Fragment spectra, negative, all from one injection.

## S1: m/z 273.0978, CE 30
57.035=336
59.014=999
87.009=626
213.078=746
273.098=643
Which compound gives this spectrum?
The ion is C12H17O7-. It comes off at 3.3 min.

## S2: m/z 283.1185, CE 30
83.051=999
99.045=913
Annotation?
The ion is C14H19O6-. It comes off at 3.3 min.

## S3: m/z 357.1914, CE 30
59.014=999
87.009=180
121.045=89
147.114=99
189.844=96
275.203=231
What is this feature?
Fragment formulas: 87.009 C3H3O3-, 59.014 C2H3O2-. The ion is C18H29O7-. It comes off at 3.3 min.

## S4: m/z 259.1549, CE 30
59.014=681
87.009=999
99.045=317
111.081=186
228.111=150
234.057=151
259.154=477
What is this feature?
Peaks explained: 111.081 C7H11O-, 99.045 C5H7O2-, 87.009 C3H3O3-, 59.014 C2H3O2-. The ion is C13H23O5-. It comes off at 3.3 min.

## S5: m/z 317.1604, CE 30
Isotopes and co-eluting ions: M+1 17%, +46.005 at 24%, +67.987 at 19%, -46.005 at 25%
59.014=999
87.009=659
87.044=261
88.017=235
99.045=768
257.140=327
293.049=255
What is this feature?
The ion is C15H25O7-. It comes off at 3.3 min.

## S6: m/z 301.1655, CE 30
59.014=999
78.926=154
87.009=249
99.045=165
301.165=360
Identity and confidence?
The ion is C15H25O6-. It comes off at 3.3 min.

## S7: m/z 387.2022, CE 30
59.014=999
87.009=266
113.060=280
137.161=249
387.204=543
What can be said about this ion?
The ion is C19H31O8-. It comes off at 3.3 min.

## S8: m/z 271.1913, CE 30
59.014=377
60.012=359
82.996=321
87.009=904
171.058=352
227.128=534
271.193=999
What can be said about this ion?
Fragments: 227.128 C12H19O4-, 87.009 C3H3O3-, 59.014 C2H3O2-. The ion is C15H27O4-. It comes off at 3.3 min.

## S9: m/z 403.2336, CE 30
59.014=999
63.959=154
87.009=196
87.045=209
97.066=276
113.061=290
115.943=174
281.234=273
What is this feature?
Fragment formulas: 113.061 C6H9O2-, 59.014 C2H3O2-. The ion is C20H35O8-. It comes off at 3.3 min.

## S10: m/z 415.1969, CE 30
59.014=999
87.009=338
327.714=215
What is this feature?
The ion is C20H31O9-. It comes off at 3.3 min.

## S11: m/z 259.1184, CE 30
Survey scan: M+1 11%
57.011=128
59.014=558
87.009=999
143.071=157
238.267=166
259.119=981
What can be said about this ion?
Main product ions: 143.071 C7H11O3-, 87.009 C3H3O3-, 59.014 C2H3O2-. The ion is C12H19O6-. It comes off at 3.3 min.
Ranked candidates for C12H20O6 [M-H]-: 8-[(2S,4S)-2,4-dihydroxy-3-oxooxolan-2-yl]octanoic acid, O=C(O)CCCCCCCC1(O)OCC(O)C1=O: 13%; not listed: 87%

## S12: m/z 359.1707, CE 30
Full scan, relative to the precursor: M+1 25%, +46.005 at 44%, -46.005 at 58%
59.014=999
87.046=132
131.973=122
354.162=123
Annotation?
The ion is C17H27O8-. It comes off at 3.3 min.

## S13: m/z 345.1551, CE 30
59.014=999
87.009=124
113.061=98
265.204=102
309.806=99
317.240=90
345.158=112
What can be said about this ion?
Fragment formulas: 113.061 C6H9O2-, 87.009 C3H3O3-, 59.014 C2H3O2-. The ion is C16H25O8-. It comes off at 3.3 min.

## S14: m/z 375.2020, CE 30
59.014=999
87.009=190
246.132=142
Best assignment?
Peaks explained: 87.009 C3H3O3-, 59.014 C2H3O2-. The ion is C18H31O8-. It comes off at 3.3 min.

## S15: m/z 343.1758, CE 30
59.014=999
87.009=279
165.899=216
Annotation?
The ion is C17H27O7-. It comes off at 3.3 min.

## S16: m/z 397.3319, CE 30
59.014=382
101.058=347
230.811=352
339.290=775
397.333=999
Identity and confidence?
The ion is C24H45O4-. It comes off at 3.3 min.

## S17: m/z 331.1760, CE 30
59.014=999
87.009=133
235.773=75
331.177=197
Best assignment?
Peaks explained: 87.009 C3H3O3-, 59.014 C2H3O2-. The ion is C16H27O7-. It comes off at 3.3 min.

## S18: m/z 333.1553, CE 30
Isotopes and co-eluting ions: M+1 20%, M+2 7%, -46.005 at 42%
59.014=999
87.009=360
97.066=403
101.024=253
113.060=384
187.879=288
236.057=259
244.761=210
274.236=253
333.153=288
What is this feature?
The ion is C15H25O8-. It comes off at 3.4 min.

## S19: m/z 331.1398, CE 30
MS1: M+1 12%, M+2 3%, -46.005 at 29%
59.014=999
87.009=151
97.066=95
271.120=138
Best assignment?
The ion is C15H23O8-. It comes off at 3.4 min.

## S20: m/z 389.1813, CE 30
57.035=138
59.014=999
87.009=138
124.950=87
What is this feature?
The ion is C18H29O9-. It comes off at 3.4 min.

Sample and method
Acquired on: Thermo Orbitrap ID-X Tribrid
Run type: pooled QC
Method: negative mode lipidomics, C18
Run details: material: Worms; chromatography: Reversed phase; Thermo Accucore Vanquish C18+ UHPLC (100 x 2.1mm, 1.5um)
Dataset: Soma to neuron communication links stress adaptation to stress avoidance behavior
